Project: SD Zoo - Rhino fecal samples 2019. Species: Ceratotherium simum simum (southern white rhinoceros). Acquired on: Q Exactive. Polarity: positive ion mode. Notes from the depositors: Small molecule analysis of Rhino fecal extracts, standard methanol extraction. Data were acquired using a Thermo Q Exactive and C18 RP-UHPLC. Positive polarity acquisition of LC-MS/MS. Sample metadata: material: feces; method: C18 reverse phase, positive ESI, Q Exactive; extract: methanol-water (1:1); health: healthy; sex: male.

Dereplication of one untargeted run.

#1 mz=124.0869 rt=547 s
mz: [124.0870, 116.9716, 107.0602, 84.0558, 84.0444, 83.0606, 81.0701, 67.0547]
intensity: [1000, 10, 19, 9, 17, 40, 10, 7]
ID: Ion formula C6H10N3+; adduct and structure open. Likely class: Diazines. Confidence 1.00.
Fragment ions: 67.0547 C5H7+ loss of CH3N3; 83.0606 C4H7N2+ loss of C2H3N; 84.0558 C3H6N3+ loss of C3H4; 107.0602 C6H7N2+ loss of NH3; 124.0870 C6H10N3+ (precursor)

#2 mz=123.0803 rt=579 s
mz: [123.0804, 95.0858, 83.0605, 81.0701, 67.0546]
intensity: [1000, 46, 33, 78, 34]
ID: Likely formula C8H10O ([M+H]+, ion C8H11O+). Confidence 0.96.
Fragment ions: 67.0546 C5H7+ loss of C3H4O; 81.0701 C6H9+ loss of C2H2O; 95.0858 C7H11+ loss of CO; 123.0804 C8H11O+ (precursor)
Chance of each structure for C8H10O [M+H]+: 4-Ethylphenol, CCc1ccc(O)cc1 (0.10); 2,6-Xylenol, Cc1cccc(C)c1O (0.03); 2-Phenylethanol, OCCc1ccccc1 (0.03); other (0.84)

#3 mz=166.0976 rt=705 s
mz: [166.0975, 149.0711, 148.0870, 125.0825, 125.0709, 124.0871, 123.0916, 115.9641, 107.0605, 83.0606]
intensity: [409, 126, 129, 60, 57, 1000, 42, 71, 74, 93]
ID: Ion formula C8H12N3O+; adduct and structure open. Confidence 1.00.
Fragment ions: 83.0606 C4H7N2+ loss of C4H5NO; 107.0605 C6H7N2+ loss of C2H5NO; 123.0916 C7H11N2+ loss of HNCO; 124.0871 C6H10N3+ loss of C2H2O; 125.0709 C6H9N2O+ loss of C2H3N; 148.0870 C8H10N3+ loss of H2O; 149.0711 C8H9N2O+ loss of NH3; 166.0975 C8H12N3O+ (precursor)
